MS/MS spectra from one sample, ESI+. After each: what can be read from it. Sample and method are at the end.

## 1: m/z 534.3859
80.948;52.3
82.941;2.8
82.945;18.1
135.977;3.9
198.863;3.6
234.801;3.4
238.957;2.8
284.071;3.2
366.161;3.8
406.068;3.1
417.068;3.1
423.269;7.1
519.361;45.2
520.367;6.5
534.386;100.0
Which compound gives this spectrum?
Not annotated. Eluted at 6.5 min.

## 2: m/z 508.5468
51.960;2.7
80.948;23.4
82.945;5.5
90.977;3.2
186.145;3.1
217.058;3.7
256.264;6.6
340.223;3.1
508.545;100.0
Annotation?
No annotation. Eluted at 6.9 min.

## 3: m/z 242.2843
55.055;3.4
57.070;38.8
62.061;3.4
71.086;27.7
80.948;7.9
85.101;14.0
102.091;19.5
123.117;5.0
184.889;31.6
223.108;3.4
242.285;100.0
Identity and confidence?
The ion is C16H36N+. Likely class: Organonitrogen compounds. Eluted at 5.2 min.
Fragment ions: 55.055 = C4H7+; 57.070 = C4H9+; 71.086 = C5H11+; 85.101 = C6H13+; 242.285 = C16H36N+ precursor

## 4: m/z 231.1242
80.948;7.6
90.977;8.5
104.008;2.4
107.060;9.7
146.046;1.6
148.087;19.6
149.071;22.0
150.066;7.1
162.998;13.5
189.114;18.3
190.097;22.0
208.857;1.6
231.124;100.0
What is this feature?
The ion is C12H15N4O+. Eluted at 7.4 min.
Fragment ions: 107.060 = C6H7N2+; 148.087 = C8H10N3+ (loss of C4H5NO); 149.071 = C8H9N2O+ (loss of C4H6N2); 150.066 = C7H8N3O+ (loss of C5H7N); 189.114 = C10H13N4+ (loss of C2H2O); 190.097 = C10H12N3O+ (loss of C2H3N); 231.124 = C12H15N4O+ precursor

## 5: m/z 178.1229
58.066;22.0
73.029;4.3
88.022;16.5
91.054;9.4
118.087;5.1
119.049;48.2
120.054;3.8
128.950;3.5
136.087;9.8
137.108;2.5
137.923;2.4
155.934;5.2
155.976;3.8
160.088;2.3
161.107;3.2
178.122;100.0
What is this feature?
The ion is C11H16NO+. Eluted at 5.3 min.
Fragment ions: 58.066 = C3H8N+; 91.054 = C7H7+ (loss of C4H9NO); 119.049 = C8H7O+ (loss of C3H9N); 136.087 = C9H12O+•; 178.122 = C11H16NO+ precursor
Ranked candidates for C11H16NO [M]+: trimethyl(phenacyl)azanium, C[N+](C)(C)CC(=O)c1ccccc1: 0.40; (2-formylphenyl)methyl-trimethylazanium, C[N+](C)(C)Cc1ccccc1C=O: 0.14; (3-formylphenyl)methyl-trimethylazanium, C[N+](C)(C)Cc1cccc(C=O)c1: 0.10; (4-formylphenyl)methyl-trimethylazanium, C[N+](C)(C)Cc1ccc(C=O)cc1: 0.03; not listed: 0.33

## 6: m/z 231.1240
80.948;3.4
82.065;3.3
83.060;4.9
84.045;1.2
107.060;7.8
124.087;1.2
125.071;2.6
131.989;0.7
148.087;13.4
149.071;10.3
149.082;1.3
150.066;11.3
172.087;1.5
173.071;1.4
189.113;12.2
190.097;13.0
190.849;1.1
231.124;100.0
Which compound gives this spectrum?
The ion is C12H15N4O+. Eluted at 5.9 min.
Fragment ions: 82.065 = C5H8N+; 83.060 = C4H7N2+; 84.045 = C4H6NO+; 107.060 = C6H7N2+; 124.087 = C6H10N3+; 125.071 = C6H9N2O+; 148.087 = C8H10N3+ (loss of C4H5NO); 149.071 = C8H9N2O+ (loss of C4H6N2); 149.082 = C7H9N4+ (loss of C5H6O); 150.066 = C7H8N3O+ (loss of C5H7N); 172.087 = C10H10N3+ (loss of C2H5NO); 173.071 = C10H9N2O+ (loss of C2H6N2); 189.113 = C10H13N4+ (loss of C2H2O); 190.097 = C10H12N3O+ (loss of C2H3N); 231.124 = C12H15N4O+ precursor

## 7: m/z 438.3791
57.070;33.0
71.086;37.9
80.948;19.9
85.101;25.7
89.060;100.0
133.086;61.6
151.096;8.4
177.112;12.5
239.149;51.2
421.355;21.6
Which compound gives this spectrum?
C23H52NO6+; most likely C23H48O6 as [M+NH4]+. No structure assigned. Eluted at 5.0 min.
Fragment ions: 57.070 = C4H9+; 71.086 = C5H11+; 85.101 = C6H13+; 151.096 = C6H15O4+; 239.149 = C10H23O6+
Ranked candidates for C23H48O6 [M+NH4]+: 2-[2-[2-[2-(2-tridecoxyethoxy)ethoxy]ethoxy]ethoxy]ethanol, CCCCCCCCCCCCCOCCOCCOCCOCCOCCO: 0.30; not listed: 0.70

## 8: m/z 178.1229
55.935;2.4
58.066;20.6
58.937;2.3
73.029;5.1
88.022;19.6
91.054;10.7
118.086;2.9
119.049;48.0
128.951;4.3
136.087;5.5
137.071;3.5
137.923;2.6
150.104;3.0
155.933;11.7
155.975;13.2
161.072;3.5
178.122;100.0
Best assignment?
The ion is C11H16NO+. Eluted at 5.0 min.
Fragment ions: 58.066 = C3H8N+; 91.054 = C7H7+ (loss of C4H9NO); 119.049 = C8H7O+ (loss of C3H9N); 178.122 = C11H16NO+ precursor
Ranked candidates for C11H16NO [M]+: trimethyl(phenacyl)azanium, C[N+](C)(C)CC(=O)c1ccccc1: 0.40; (2-formylphenyl)methyl-trimethylazanium, C[N+](C)(C)Cc1ccccc1C=O: 0.14; (3-formylphenyl)methyl-trimethylazanium, C[N+](C)(C)Cc1cccc(C=O)c1: 0.10; (4-formylphenyl)methyl-trimethylazanium, C[N+](C)(C)Cc1ccc(C=O)cc1: 0.03; not listed: 0.33

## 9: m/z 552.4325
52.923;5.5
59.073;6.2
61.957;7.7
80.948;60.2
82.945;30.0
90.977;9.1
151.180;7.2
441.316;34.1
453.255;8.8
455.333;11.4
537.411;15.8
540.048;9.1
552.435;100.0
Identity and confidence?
Unknown. Eluted at 7.4 min.

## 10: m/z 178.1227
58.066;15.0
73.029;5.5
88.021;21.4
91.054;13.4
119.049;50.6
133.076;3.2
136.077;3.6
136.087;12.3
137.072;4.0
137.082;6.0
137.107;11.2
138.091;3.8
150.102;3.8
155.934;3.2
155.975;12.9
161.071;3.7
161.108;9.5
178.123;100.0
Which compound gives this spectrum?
The ion is C11H16NO+. Eluted at 5.7 min.
Fragment ions: 58.066 = C3H8N+; 91.054 = C7H7+ (loss of C4H9NO); 119.049 = C8H7O+ (loss of C3H9N); 138.091 = C8H12NO+ (loss of C3H4); 178.123 = C11H16NO+ precursor
Ranked candidates for C11H16NO [M]+: trimethyl(phenacyl)azanium, C[N+](C)(C)CC(=O)c1ccccc1: 0.40; (2-formylphenyl)methyl-trimethylazanium, C[N+](C)(C)Cc1ccccc1C=O: 0.14; (3-formylphenyl)methyl-trimethylazanium, C[N+](C)(C)Cc1cccc(C=O)c1: 0.10; (4-formylphenyl)methyl-trimethylazanium, C[N+](C)(C)Cc1ccc(C=O)cc1: 0.03; not listed: 0.33

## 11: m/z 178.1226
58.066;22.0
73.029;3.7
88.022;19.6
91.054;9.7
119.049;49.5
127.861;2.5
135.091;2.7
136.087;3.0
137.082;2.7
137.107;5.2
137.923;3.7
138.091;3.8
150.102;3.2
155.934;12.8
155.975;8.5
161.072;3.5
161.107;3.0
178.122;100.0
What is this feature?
The ion is C11H16NO+. Eluted at 5.1 min.
Fragment ions: 58.066 = C3H8N+; 91.054 = C7H7+ (loss of C4H9NO); 119.049 = C8H7O+ (loss of C3H9N); 138.091 = C8H12NO+ (loss of C3H4); 178.122 = C11H16NO+ precursor
Ranked candidates for C11H16NO [M]+: trimethyl(phenacyl)azanium, C[N+](C)(C)CC(=O)c1ccccc1: 0.40; (2-formylphenyl)methyl-trimethylazanium, C[N+](C)(C)Cc1ccccc1C=O: 0.14; (3-formylphenyl)methyl-trimethylazanium, C[N+](C)(C)Cc1cccc(C=O)c1: 0.10; (4-formylphenyl)methyl-trimethylazanium, C[N+](C)(C)Cc1ccc(C=O)cc1: 0.03; not listed: 0.33

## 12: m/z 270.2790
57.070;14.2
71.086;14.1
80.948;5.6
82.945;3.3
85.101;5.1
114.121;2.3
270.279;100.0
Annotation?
The ion is C17H36NO+. Eluted at 5.6 min.
Fragment ions: 57.070 = C4H9+; 71.086 = C5H11+; 85.101 = C6H13+; 270.279 = C17H36NO+ precursor

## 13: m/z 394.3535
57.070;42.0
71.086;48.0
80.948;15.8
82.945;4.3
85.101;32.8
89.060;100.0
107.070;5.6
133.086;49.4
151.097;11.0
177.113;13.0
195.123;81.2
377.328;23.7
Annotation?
C21H48NO5+; most likely C21H44O5 as [M+NH4]+. No structure assigned. Likely class: Organooxygen compounds. Eluted at 5.0 min.
Fragment ions: 57.070 = C4H9+; 71.086 = C5H11+; 85.101 = C6H13+; 107.070 = C4H11O3+; 151.097 = C6H15O4+; 195.123 = C8H19O5+; 377.328 = C21H45O5+ (loss of NH3)
Ranked candidates for C21H44O5 [M+NH4]+: 2-[2-[2-(2-tridecoxyethoxy)ethoxy]ethoxy]ethanol, CCCCCCCCCCCCCOCCOCCOCCOCCO: 0.30; 2-[2-[2-[2-(11-methyldodecoxy)ethoxy]ethoxy]ethoxy]ethanol, CC(C)CCCCCCCCCCOCCOCCOCCOCCO: 0.05; not listed: 0.65

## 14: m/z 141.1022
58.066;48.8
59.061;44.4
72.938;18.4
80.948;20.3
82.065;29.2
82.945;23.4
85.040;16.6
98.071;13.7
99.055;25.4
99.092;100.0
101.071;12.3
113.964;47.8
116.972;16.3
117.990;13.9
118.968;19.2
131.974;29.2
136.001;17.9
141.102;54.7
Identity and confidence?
C7H13N2O+; most likely C7H12N2O as [M+H]+. No structure assigned. Eluted at 5.6 min.
Fragment ions: 58.066 = C3H8N+ (loss of C4H5NO); 59.061 = C2H7N2+ (loss of C5H6O); 82.065 = C5H8N+ (loss of C2H5NO); 85.040 = C3H5N2O+ (loss of C4H8); 99.055 = C4H7N2O+ (loss of C3H6); 99.092 = C5H11N2+ (loss of C2H2O); 101.071 = C4H9N2O+ (loss of C3H4); 141.102 = C7H13N2O+ precursor

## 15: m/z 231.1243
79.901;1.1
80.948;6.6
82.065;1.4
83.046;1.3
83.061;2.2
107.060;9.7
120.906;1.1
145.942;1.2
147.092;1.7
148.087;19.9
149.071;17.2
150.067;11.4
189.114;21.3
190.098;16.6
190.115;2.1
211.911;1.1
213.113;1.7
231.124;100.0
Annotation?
The ion is C12H15N4O+. Eluted at 5.7 min.
Fragment ions: 82.065 = C5H8N+; 83.061 = C4H7N2+; 107.060 = C6H7N2+; 147.092 = C9H11N2+ (loss of C3H4N2O); 148.087 = C8H10N3+ (loss of C4H5NO); 149.071 = C8H9N2O+ (loss of C4H6N2); 150.067 = C7H8N3O+ (loss of C5H7N); 189.114 = C10H13N4+ (loss of C2H2O); 190.098 = C10H12N3O+ (loss of C2H3N); 213.113 = C12H13N4+ (loss of H2O); 231.124 = C12H15N4O+ precursor

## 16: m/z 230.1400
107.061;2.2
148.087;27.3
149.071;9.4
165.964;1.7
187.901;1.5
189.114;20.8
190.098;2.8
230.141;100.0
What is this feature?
The ion is C12H16N5+. Eluted at 5.3 min.
Fragment ions: 107.061 = C6H7N2+; 148.087 = C8H10N3+ (loss of C4H6N2); 189.114 = C10H13N4+ (loss of C2H3N); 230.141 = C12H16N5+ precursor

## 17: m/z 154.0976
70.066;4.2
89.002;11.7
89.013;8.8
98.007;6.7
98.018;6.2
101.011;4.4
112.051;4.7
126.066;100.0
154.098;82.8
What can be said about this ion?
The ion is C7H12N3O+. Eluted at 6.2 min.
Fragment ions: 70.066 = C4H8N+ (loss of C3H4N2O); 112.051 = C4H6N3O+ (loss of C3H6); 126.066 = C5H8N3O+ (loss of C2H4); 154.098 = C7H12N3O+ precursor

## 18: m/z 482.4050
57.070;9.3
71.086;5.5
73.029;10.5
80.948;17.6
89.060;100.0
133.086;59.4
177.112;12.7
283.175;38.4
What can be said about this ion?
C25H56NO7+; most likely C25H52O7 as [M+NH4]+. No structure assigned. Eluted at 5.1 min.
Fragment ions: 57.070 = C4H9+; 71.086 = C5H11+; 73.029 = C3H5O2+; 283.175 = C12H27O7+
Ranked candidates for C25H52O7 [M+NH4]+: CCCCCCCCCCCCCOCCOCCOCCOCCOCCOCCO: 0.28; CCCCCCCCCCCC(C)OCCOCCOCCOCCOCCOCCO (in silico): 0.06; not listed: 0.66

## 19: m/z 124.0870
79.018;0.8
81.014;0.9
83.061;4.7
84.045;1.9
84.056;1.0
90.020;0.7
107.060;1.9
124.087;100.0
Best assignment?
The ion is C6H10N3+. Eluted at 7.2 min.
Fragment ions: 83.061 = C4H7N2+ (loss of C2H3N); 84.056 = C3H6N3+ (loss of C3H4); 107.060 = C6H7N2+ (loss of NH3); 124.087 = C6H10N3+ precursor

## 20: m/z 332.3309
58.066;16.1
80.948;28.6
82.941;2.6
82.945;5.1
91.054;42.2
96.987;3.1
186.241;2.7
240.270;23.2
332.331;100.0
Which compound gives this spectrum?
Benzyl-dimethyl-tetradecylammonium, CCCCCCCCCCCCCC[N+](C)(C)Cc1ccccc1 or a close isomer (C23H42N, [M]+). Eluted at 5.6 min.
Fragment ions: 58.066 = C3H8N+; 91.054 = C7H7+; 240.270 = C16H34N+ (loss of C7H8); 332.331 = C23H42N+ precursor
Ranked candidates for C23H42N [M]+: Benzyl-dimethyl-tetradecylammonium, CCCCCCCCCCCCCC[N+](C)(C)Cc1ccccc1: 0.99; not listed: 0.01

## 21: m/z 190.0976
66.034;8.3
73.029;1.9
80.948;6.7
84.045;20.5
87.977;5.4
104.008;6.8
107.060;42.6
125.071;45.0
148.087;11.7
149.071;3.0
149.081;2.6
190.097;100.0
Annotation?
C10H12N3O+; most likely C10H11N3O as [M+H]+. No structure assigned. Eluted at 6.1 min.
Fragment ions: 66.034 = C4H4N+; 84.045 = C4H6NO+; 107.060 = C6H7N2+ (loss of C4H5NO); 125.071 = C6H9N2O+ (loss of C4H3N); 148.087 = C8H10N3+ (loss of C2H2O); 149.071 = C8H9N2O+ (loss of C2H3N); 190.097 = C10H12N3O+ precursor
Ranked candidates for C10H11N3O [M+H]+: Cc1cc(C)n2c(=O)cc(C)nc2n1 (in silico): 0.16; not listed: 0.84

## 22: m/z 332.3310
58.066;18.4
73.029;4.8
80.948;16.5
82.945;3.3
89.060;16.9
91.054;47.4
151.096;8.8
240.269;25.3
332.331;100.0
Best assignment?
Benzyl-dimethyl-tetradecylammonium, CCCCCCCCCCCCCC[N+](C)(C)Cc1ccccc1 or a close isomer (C23H42N, [M]+). Eluted at 5.2 min.
Fragment ions: 58.066 = C3H8N+; 91.054 = C7H7+; 240.269 = C16H34N+ (loss of C7H8); 332.331 = C23H42N+ precursor
Ranked candidates for C23H42N [M]+: Benzyl-dimethyl-tetradecylammonium, CCCCCCCCCCCCCC[N+](C)(C)Cc1ccccc1: 0.95; not listed: 0.05

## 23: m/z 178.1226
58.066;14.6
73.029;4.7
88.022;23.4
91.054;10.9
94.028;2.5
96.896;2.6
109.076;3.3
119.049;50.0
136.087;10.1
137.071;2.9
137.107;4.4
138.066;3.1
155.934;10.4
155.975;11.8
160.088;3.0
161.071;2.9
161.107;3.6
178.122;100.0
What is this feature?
The ion is C11H16NO+. Eluted at 5.5 min.
Fragment ions: 58.066 = C3H8N+; 91.054 = C7H7+ (loss of C4H9NO); 94.028 = C5H4NO+ (loss of C6H12); 119.049 = C8H7O+ (loss of C3H9N); 178.122 = C11H16NO+ precursor
Ranked candidates for C11H16NO [M]+: trimethyl(phenacyl)azanium, C[N+](C)(C)CC(=O)c1ccccc1: 0.40; (2-formylphenyl)methyl-trimethylazanium, C[N+](C)(C)Cc1ccccc1C=O: 0.14; (3-formylphenyl)methyl-trimethylazanium, C[N+](C)(C)Cc1cccc(C=O)c1: 0.10; (4-formylphenyl)methyl-trimethylazanium, C[N+](C)(C)Cc1ccc(C=O)cc1: 0.03; not listed: 0.33

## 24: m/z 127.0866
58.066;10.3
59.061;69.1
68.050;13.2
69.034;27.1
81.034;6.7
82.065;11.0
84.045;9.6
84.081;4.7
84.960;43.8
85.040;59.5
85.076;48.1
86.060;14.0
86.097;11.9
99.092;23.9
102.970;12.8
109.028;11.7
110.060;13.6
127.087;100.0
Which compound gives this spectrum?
The ion is C6H11N2O+. Eluted at 5.7 min.
Fragment ions: 58.066 = C3H8N+ (loss of C3H3NO); 59.061 = C2H7N2+ (loss of C4H4O); 68.050 = C4H6N+ (loss of C2H5NO); 69.034 = C4H5O+ (loss of C2H6N2); 81.034 = C5H5O+ (loss of CH6N2); 82.065 = C5H8N+ (loss of CH3NO); 84.045 = C4H6NO+ (loss of C2H5N); 84.081 = C5H10N+ (loss of HNCO); 85.040 = C3H5N2O+ (loss of C3H6); 85.076 = C4H9N2+ (loss of C2H2O); 86.060 = C4H8NO+ (loss of C2H3N); 99.092 = C5H11N2+ (loss of CO); 110.060 = C6H8NO+ (loss of NH3); 127.087 = C6H11N2O+ precursor

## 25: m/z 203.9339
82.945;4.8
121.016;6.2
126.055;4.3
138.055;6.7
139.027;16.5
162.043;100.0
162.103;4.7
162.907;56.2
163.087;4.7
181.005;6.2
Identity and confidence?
No confident match or formula. Eluted at 6.0 min.

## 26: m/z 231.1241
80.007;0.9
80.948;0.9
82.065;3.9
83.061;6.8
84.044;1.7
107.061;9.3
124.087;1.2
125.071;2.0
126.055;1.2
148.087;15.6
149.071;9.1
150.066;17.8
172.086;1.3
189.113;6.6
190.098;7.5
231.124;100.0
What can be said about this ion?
The ion is C12H15N4O+. Eluted at 6.1 min.
Fragment ions: 82.065 = C5H8N+; 83.061 = C4H7N2+; 84.044 = C4H6NO+; 107.061 = C6H7N2+; 124.087 = C6H10N3+; 125.071 = C6H9N2O+; 148.087 = C8H10N3+ (loss of C4H5NO); 149.071 = C8H9N2O+ (loss of C4H6N2); 150.066 = C7H8N3O+ (loss of C5H7N); 172.086 = C10H10N3+ (loss of C2H5NO); 189.113 = C10H13N4+ (loss of C2H2O); 190.098 = C10H12N3O+ (loss of C2H3N); 231.124 = C12H15N4O+ precursor

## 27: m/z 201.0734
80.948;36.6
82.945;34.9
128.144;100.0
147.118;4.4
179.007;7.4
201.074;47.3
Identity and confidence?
No confident match or formula. Eluted at 6.2 min.

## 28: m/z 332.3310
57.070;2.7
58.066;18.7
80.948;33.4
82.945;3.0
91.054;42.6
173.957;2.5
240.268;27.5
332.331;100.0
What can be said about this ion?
Benzyl-dimethyl-tetradecylammonium, CCCCCCCCCCCCCC[N+](C)(C)Cc1ccccc1 or a close isomer (C23H42N, [M]+). Likely class: Benzene and substituted derivatives. Eluted at 5.3 min.
Fragment ions: 57.070 = C4H9+; 58.066 = C3H8N+; 91.054 = C7H7+; 240.268 = C16H34N+ (loss of C7H8); 332.331 = C23H42N+ precursor
Ranked candidates for C23H42N [M]+: Benzyl-dimethyl-tetradecylammonium, CCCCCCCCCCCCCC[N+](C)(C)Cc1ccccc1: 0.99; not listed: 0.01

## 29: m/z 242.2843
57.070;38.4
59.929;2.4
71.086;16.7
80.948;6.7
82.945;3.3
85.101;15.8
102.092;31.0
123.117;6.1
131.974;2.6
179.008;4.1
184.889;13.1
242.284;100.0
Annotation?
The ion is C16H36N+. Eluted at 5.0 min.
Fragment ions: 57.070 = C4H9+; 71.086 = C5H11+; 85.101 = C6H13+; 242.284 = C16H36N+ precursor

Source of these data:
Source given for the study: environmental samples
Acquired on: Q Exactive
Preparation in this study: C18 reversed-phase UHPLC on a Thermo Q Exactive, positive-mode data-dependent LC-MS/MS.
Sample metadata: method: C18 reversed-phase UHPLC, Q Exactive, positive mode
Study: EMP 500 Metabolomics
Tags: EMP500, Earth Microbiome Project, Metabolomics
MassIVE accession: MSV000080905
